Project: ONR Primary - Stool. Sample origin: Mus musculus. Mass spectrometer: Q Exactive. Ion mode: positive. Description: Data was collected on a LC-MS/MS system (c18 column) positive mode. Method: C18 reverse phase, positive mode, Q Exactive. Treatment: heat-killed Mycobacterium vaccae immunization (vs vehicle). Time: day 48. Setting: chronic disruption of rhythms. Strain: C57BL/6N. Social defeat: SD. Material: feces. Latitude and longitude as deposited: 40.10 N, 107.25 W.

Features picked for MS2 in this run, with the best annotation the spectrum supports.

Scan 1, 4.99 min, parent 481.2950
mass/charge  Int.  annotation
159.117  100  C12H15+
173.132  82  C13H17+
481.293  80  C30H41O5+ precursor
215.143  72  C15H19O+
121.101  56  C9H13+
203.143  54  C14H19O+
463.285  52  C30H39O4+ (loss of H2O)
217.159  50  C15H21O+
191.144  46  C13H19O+
95.086  42  C7H11+
119.086  42  C9H11+
133.101  40  C10H13+
187.148  38  C14H19+
145.101  35  C11H13+
ID: The ion is C30H41O5+. This ion alone may not settle the call.

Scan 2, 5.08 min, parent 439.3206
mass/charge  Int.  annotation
439.320  100  C29H43O3+ precursor
95.086  72  C7H11+
189.164  67  C14H21+
187.148  58  C14H19+
109.101  56  C8H13+
201.164  53  C15H21+
203.180  52  C15H23+
173.133  48  C13H17+
119.085  46  C9H11+
145.101  45  C11H13+
133.101  42  C10H13+
107.086  42  C8H11+
147.117  41  C11H15+
159.117  41  C12H15+
ID: The ion is C29H43O3+.

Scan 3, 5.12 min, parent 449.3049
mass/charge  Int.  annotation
449.304  100  C30H41O3+ precursor
145.101  43  C11H13+
187.148  33  C14H19+
119.086  32  C9H11+
107.086  30  C8H11+
133.101  29  C10H13+
229.159  27  C16H21O+
109.101  27  C8H13+
95.086  26  C7H11+
173.133  26  C13H17+
159.117  24  C12H15+
171.117  24  C13H15+
431.295  24  C30H39O2+ (loss of H2O)
197.133  23  C15H17+
ID: The ion is C30H41O3+.

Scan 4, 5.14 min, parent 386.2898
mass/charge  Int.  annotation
386.290  100  C21H40NO5+ precursor
95.086  72  C7H11+
109.101  60  C8H13+
229.108  45  C11H17O5+
231.124  35
165.164  23  C12H21+
183.175  15  C12H23O+
60.081  14  C3H10N+
81.070  13  C6H9+
83.086  13  C6H11+
230.117  12
67.055  10  C5H7+
85.029  8  C4H5O2+
97.101  8  C7H13+
ID: The ion is C21H40NO5+.

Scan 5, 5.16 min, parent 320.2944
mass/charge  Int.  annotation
320.295  100  C21H38NO+ precursor
80.050  34  C5H6N+
121.101  4  C9H13+
95.085  3  C7H11+
291.266  3
269.742  3
106.137  2
ID: The ion is C21H38NO+.

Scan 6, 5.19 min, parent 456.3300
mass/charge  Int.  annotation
85.029  100  C4H5O2+
456.332  95  C25H46NO6+ precursor
60.081  27  C3H10N+
121.101  25  C9H13+
135.117  22  C10H15+
277.216  17  C18H29O2+
95.085  14  C7H11+
81.070  12  C6H9+
107.086  11  C8H11+
93.070  9  C7H9+
144.102  9  C7H14NO2+
67.055  8  C5H7+
109.101  8  C8H13+
161.133  7  C12H17+
ID: CAR 18:2;O2, C25H45NO6, [M+H]+; acylcarnitine by its class-specific fragments.

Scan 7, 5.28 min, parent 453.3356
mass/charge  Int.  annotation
453.337  100  C30H45O3+ precursor
109.101  96  C8H13+
95.086  68  C7H11+
203.179  55  C15H23+
121.101  51  C9H13+
107.085  42  C8H11+
161.132  40  C12H17+
135.117  39  C10H15+
173.132  37  C13H17+
201.164  37  C15H21+
159.117  36  C12H15+
147.117  35  C11H15+
133.101  34  C10H13+
119.086  33  C9H11+
ID: The ion is C30H45O3+.

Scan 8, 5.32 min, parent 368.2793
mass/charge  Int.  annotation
85.029  100  C4H5O2+
368.279  44  C21H38NO4+ precursor
60.081  16  C3H10N+
231.067  10
351.164  9
95.086  5  C7H11+
189.163  5  C14H21+
229.053  4
69.070  4
ID: The ion is C21H38NO4+. Class: Fatty Acyls.

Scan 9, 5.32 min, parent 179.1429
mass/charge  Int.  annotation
179.143  100  C12H19O+ precursor
161.133  57  C12H17+ (loss of H2O)
81.070  46  C6H9+ (loss of C6H10O)
95.086  34  C7H11+ (loss of C5H8O)
119.086  24  C9H11+ (loss of C3H8O)
135.117  19  C10H15+ (loss of C2H4O)
133.101  17  C10H13+ (loss of C2H6O)
105.070  15  C8H9+ (loss of C4H10O)
93.070  13  C7H9+ (loss of C5H10O)
67.055  12  C5H7+
121.101  10  C9H13+ (loss of C3H6O)
156.969  8
91.054  7  C7H7+ (loss of C5H12O)
107.086  7  C8H11+ (loss of C4H8O)
ID: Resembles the [M+H-2H2O]+ spectrum of 12-Hydroxy lauric acid (O=C(O)CCCCCCCCCCCO, m/z 181.1587); the precursor differs by -H2. That gives C12H19O+. Treat the relationship as a lead only.

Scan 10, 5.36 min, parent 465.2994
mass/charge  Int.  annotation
159.117  100  C12H15+
465.300  94  C30H41O4+ precursor
185.133  85  C14H17+
173.133  62  C13H17+
199.148  44  C15H19+
203.143  44  C14H19O+
95.086  44  C7H11+
145.101  43  C11H13+
157.102  41  C12H13+
161.133  40  C12H17+
119.085  39  C9H11+
419.296  38  C29H39O2+ (loss of CH2O2)
175.148  37  C13H19+
187.148  37  C14H19+
ID: The ion is C30H41O4+.

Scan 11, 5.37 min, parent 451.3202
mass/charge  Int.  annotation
451.321  100  C30H43O3+ precursor
159.117  81  C12H15+
109.101  55  C8H13+
95.086  54  C7H11+
189.164  48  C14H21+
201.164  42  C15H21+
145.101  35  C11H13+
173.133  34  C13H17+
107.086  32  C8H11+
119.086  31  C9H11+
121.101  30  C9H13+
133.101  30  C10H13+
161.132  27  C12H17+
185.133  27  C14H17+
ID: The ion is C30H43O3+.

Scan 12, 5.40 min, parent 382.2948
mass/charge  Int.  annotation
85.029  100  C4H5O2+
382.294  91  C22H40NO4+ precursor
69.070  71  C5H9+
60.081  28  C3H10N+
109.101  24  C8H13+
123.117  23  C9H15+
95.086  7  C7H11+
81.070  6  C6H9+
203.179  5  C15H23+
175.148  4  C13H19+
83.086  4  C6H11+
121.101  4  C9H13+
144.102  4
97.101  4
ID: The ion is C22H40NO4+.

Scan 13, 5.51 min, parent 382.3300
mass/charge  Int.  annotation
382.332  100  C23H44NO3+ precursor
102.091  36  C5H12NO+
104.107  23  C5H14NO+
81.070  7  C6H9+
95.085  7  C7H11+
67.055  5  C5H7+
209.258  3
ID: The ion is C23H44NO3+. Class: Fatty Acyls.

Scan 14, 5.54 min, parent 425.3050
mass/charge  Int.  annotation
151.075  100  C9H11O2+
191.106  50  C12H15O2+
95.085  36  C7H11+
145.101  33  C11H13+
114.091  30
109.101  29  C8H13+
81.070  29  C6H9+
201.164  24  C15H21+
105.070  15  C8H9+
107.086  15  C8H11+
147.117  14  C11H15+
159.117  14  C12H15+
187.149  13  C14H19+
119.086  11  C9H11+
ID: The ion is C28H41O3+. Class: Prenol lipids.

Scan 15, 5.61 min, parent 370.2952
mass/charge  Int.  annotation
85.029  100  C4H5O2+
370.294  39  C21H40NO4+ precursor
60.081  10  C3H10N+
ID: The ion is C21H40NO4+. Class: Fatty Acyls.

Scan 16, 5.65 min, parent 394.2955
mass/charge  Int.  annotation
85.029  100  C4H5O2+
394.295  60  C23H40NO4+ precursor
60.081  18  C3H10N+
93.070  13  C7H9+
95.086  8  C7H11+
67.055  8  C5H7+
81.070  8  C6H9+
121.101  8  C9H13+
107.085  8  C8H11+
191.179  8  C14H23+
157.049  7  C7H9O4+
79.054  4  C6H7+
69.070  4
145.101  3
ID: The ion is C23H40NO4+. Class: Fatty Acyls.

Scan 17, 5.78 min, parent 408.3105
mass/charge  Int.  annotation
355.263  100  C24H35O2+ (loss of 2 H2O + NH3)
337.252  43  C24H33O+ (loss of H9NO3)
373.274  30  C24H37O3+ (loss of H2O + NH3)
319.242  10  C24H31+ (loss of H11NO4)
356.267  9
243.211  8  C18H27+
213.164  7  C16H21+
95.086  7  C7H11+
121.101  7  C9H13+
408.311  6  C24H42NO4+ precursor
147.117  6  C11H15+
135.117  5  C10H15+
227.179  5
107.086  5  C8H11+
ID: The ion is C24H42NO4+. Class: Steroids and steroid derivatives.

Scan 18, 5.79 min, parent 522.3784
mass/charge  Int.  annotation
85.029  100  C4H5O2+
123.044  54  C7H7O2+
522.378  44  C30H52NO6+ precursor
361.273  36  C23H37O3+
60.081  12  C3H10N+
91.913  10
227.166  8
92.090  7
54.086  5
ID: Likely formula C30H51NO6 ([M+H]+, ion C30H52NO6+). Class: Fatty Acyls.
Chance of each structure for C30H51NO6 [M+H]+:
C[N+](C)(C)CC(CC(=O)[O-])OC(=O)CCCCCCCCCCCCCCCCc1cc(O)cc(O)c1 (in silico) (18%)
CC(CCCCCCCCCCCCCCc1cc(O)cc(O)c1)C(=O)OC(CC(=O)[O-])C[N+](C)(C)C (in silico) (3%)
none of these (79%)

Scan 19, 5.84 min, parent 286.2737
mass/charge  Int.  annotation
286.274  100  C17H36NO2+ precursor
256.263  47  C16H34NO+ (loss of CH2O)
268.264  23  C17H34NO+ (loss of H2O)
69.070  7  C5H9+
95.086  7  C7H11+
60.045  6  C2H6NO+
83.086  5  C6H11+
68.964  5
71.086  5  C5H11+
53.997  4
ID: Likely formula C17H35NO2 ([M+H]+, ion C17H36NO2+).
Chance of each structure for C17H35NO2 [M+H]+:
3-dehydro-15-methylhexadecasphinganine, CC(C)CCCCCCCCCCCC(=O)C(N)CO (14%)
2-amino-1-hydroxyheptadecan-3-one, CCCCCCCCCCCCCCC(=O)C(N)CO (4%)
none of these (82%)

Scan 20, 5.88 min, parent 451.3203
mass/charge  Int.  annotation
451.322  100  C30H43O3+ precursor
95.086  74  C7H11+
147.117  74  C11H15+
109.101  70  C8H13+
107.085  56  C8H11+
145.101  55  C11H13+
175.148  54  C13H19+
119.086  48  C9H11+
173.132  45  C13H17+
159.117  43  C12H15+
161.132  40  C12H17+
133.101  38  C10H13+
121.101  37  C9H13+
81.070  36  C6H9+
ID: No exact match. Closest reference: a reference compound, CC(=CCCC(C)C1CCC2(C)C3=CCC4C(C)(C)C(=O)CCC4(C)C3CCC12C)C(=O)O ([M+H-H2O]+ 437.3414), shifted by +13.9793 (+O -H2). That gives C30H43O3+. Probably CH2 oxidized to a carbonyl; the site is not known. The link is tentative.

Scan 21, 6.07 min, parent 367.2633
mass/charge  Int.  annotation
159.117  100  C12H15+
161.132  65  C12H17+
173.133  50  C13H17+
123.044  49  C7H7O2+
367.259  47
175.148  44  C13H19+
105.070  37  C8H9+
147.117  30  C11H15+
131.086  30  C10H11+
133.101  28  C10H13+
119.085  26  C9H11+
107.086  24  C8H11+
201.164  16  C15H21+
95.086  15  C7H11+
ID: Best ion formula, uncertain: C25H35O2+.

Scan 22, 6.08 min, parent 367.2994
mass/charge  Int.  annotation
159.117  100  C12H15+
367.300  60  C26H39O+ precursor
161.133  55  C12H17+
173.133  55  C13H17+
175.148  51  C13H19+
105.070  37  C8H9+
119.085  33  C9H11+
95.086  27  C7H11+
201.163  25  C15H21+
131.085  21  C10H11+
121.101  21  C9H13+
193.159  21  C13H21O+
177.163  20  C13H21+
147.117  20  C11H15+
ID: The ion is C26H39O+.

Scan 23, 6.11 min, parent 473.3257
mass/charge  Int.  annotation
193.159  100  C13H21O+
175.148  94  C13H19+
177.164  57  C13H21+
189.164  43  C14H21+
121.101  40  C9H13+
409.310  37  C28H41O2+ (loss of CH2O2 + H2O)
187.148  31  C14H19+
173.133  28  C13H17+
95.086  28  C7H11+
119.086  26  C9H11+
391.300  24  C28H39O+ (loss of CH6O4)
149.132  23  C11H17+
111.080  21  C7H11O+
133.101  21  C10H13+
ID: Likely formula C29H44O5 ([M+H]+, ion C29H45O5+). Class: Prenol lipids.

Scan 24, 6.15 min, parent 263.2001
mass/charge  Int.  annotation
245.190  100  C17H25O+ (loss of H2O)
227.180  98  C17H23+ (loss of 2 H2O)
173.133  87  C13H17+ (loss of C4H10O2)
263.201  74  C17H27O2+ precursor
107.085  50  C8H11+
95.086  40  C7H11+
161.133  36  C12H17+
175.148  24  C13H19+ (loss of C4H8O2)
147.117  22  C11H15+
151.112  20  C10H15O+
159.117  20  C12H15+
133.101  20  C10H13+
171.117  19
69.070  18  C5H9+
ID: The ion is C17H27O2+.

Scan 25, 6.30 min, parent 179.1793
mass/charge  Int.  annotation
95.085  100  C7H11+ (loss of C6H12)
109.101  73  C8H13+ (loss of C5H10)
81.070  60  C6H9+ (loss of C7H14)
156.969  57
123.117  50  C9H15+ (loss of C4H8)
134.013  26
179.180  25  C13H23+ precursor
155.975  21
72.937  13
116.002  12
138.959  10
97.992  10
113.963  10
67.055  9  C5H7+
ID: The ion is C13H23+.

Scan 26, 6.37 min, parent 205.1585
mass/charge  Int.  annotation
149.096  100  C10H13O+ (loss of C4H8)
113.964  79
205.159  46  C14H21O+ precursor
159.117  35  C12H15+ (loss of C2H6O)
131.974  33
131.085  32  C10H11+ (loss of C4H10O)
145.101  22  C11H13+ (loss of C3H8O)
93.070  17  C7H9+
121.101  17  C9H13+ (loss of C5H8O)
107.085  17  C8H11+ (loss of C6H10O)
187.148  16  C14H19+ (loss of H2O)
105.070  12  C8H9+
177.128  12  C12H17O+ (loss of C2H4)
95.085  7  C7H11+
ID: The ion is C14H21O+.

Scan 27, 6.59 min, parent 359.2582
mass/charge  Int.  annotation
121.101  100  C9H13+
109.101  32  C8H13+
95.086  21  C7H11+
107.086  21  C8H11+
359.258  20  C23H35O3+ precursor
93.070  15  C7H9+
341.248  14  C23H33O2+ (loss of H2O)
233.154  10  C15H21O2+
123.117  10  C9H15+
187.148  9  C14H19+
81.070  9  C6H9+
135.117  9  C10H15+
149.132  8  C11H17+
173.133  7  C13H17+
ID: The ion is C23H35O3+. Class: Steroids and steroid derivatives.
Chance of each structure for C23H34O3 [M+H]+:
CC12CCC(O)CC1CCC1C2CCC2(C)C(C3=CC(=O)OC3)CCC12 (14%)
CC12CCC3C(CCC4(O)CCCCC34C)C1CCC2C1=CC(=O)OC1 (13%)
CC12CCCCC1CCC1C2CCC2(C)C1CCC2(O)C1=CC(=O)OC1 (11%)
CC12CCCCC1CCC1C2CCC2(C)C(C3=CC(=O)OC3)CC(O)C12 (8%)
CC12CCCCC1CCC1C2CCC2(C)C(C3=CC(=O)OC3)CCC12O (8%)
none of these (46%)

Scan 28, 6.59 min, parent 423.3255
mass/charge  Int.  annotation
423.325  100  C29H43O2+ precursor
95.086  71  C7H11+
145.101  49  C11H13+
147.117  49  C11H15+
175.148  46  C13H19+
173.133  46  C13H17+
187.148  45  C14H19+
109.101  42  C8H13+
121.101  42  C9H13+
107.086  41  C8H11+
119.086  41  C9H11+
161.132  40  C12H17+
201.164  39  C15H21+
189.164  38  C14H21+
ID: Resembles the [M+H-H2O]+ spectrum of Ursolic acid (CC1CCC2(C(=O)O)CCC3(C)C(=CCC4C5(C)CCC(O)C(C)(C)C5CCC43C)C2C1C, m/z 439.3571); the precursor differs by -CH4. That gives C29H43O2+. The formula is firmer than the structure.

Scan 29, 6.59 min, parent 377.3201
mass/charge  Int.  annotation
377.321  100  C28H41+ precursor
145.101  94  C11H13+
199.148  83  C15H19+
173.133  81  C13H17+
213.164  52  C16H21+
95.086  47  C7H11+
163.148  45  C12H19+
131.085  43  C10H11+
149.132  37  C11H17+
81.070  36  C6H9+
109.101  30  C8H13+
107.085  29  C8H11+
159.117  27  C12H15+
187.148  26  C14H19+
ID: Best ion formula, uncertain: C28H41+.

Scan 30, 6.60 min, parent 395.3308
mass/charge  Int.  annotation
395.333  100  C28H43O+ precursor
95.086  48  C7H11+
119.086  47  C9H11+
135.117  30  C10H15+
187.149  29  C14H19+
105.070  29  C8H9+
109.101  28  C8H13+
121.101  27  C9H13+
161.133  26  C12H17+
173.133  25  C13H17+
149.133  24  C11H17+
147.117  24  C11H15+
145.101  23  C11H13+
81.070  22  C6H9+
ID: The ion is C28H43O+.

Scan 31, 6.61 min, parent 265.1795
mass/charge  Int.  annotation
201.164  100  C15H21+ (loss of CH2O2 + H2O)
265.179  81  C16H25O3+ precursor
123.117  67  C9H15+
247.169  49  C16H23O2+ (loss of H2O)
159.117  39  C12H15+
219.174  35  C15H23O+ (loss of CH2O2)
145.101  30  C11H13+
161.132  23  C12H17+
107.086  18  C8H11+
95.085  18  C7H11+
173.133  17  C13H17+ (loss of C3H8O3)
133.101  16  C10H13+
149.096  15  C10H13O+
109.101  14  C8H13+
ID: Likely formula C16H24O3 ([M+H]+, ion C16H25O3+).

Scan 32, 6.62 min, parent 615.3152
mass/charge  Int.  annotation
202.084  100  C10H13NNaO2+
315.168  84
327.169  23  C17H24N2NaO3+
148.073  15  C7H11NNaO+
91.913  10
357.047  8  C18H10N2NaO5+
94.937  6
69.887  6
52.041  6
55.991  5
ID: Likely formula C33H44N4O6 ([M+Na]+, ion C33H44N4NaO6+). Class: Tetrapyrroles and derivatives.
Chance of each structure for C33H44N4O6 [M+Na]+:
C=CC1=C(C)C(Cc2[nH]c(CC3=C(CCC(=O)O)C(C)C(=CC4NC(=O)C(C)C4CC)N3)c(CCC(=O)O)c2C)NC1=O (14%)
none of these (86%)

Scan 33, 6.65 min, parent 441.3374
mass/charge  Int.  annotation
95.086  100  C7H11+
109.101  88  C8H13+
203.179  77  C15H23+
149.133  72  C11H17+
115.037  70
121.101  70  C9H13+
189.164  52  C14H21+
107.085  52  C8H11+
135.117  50  C10H15+
177.163  35  C13H21+
163.149  25  C12H19+
175.148  25  C13H19+
81.070  25  C6H9+
147.116  23  C11H15+
ID: The ion is C29H45O3+.
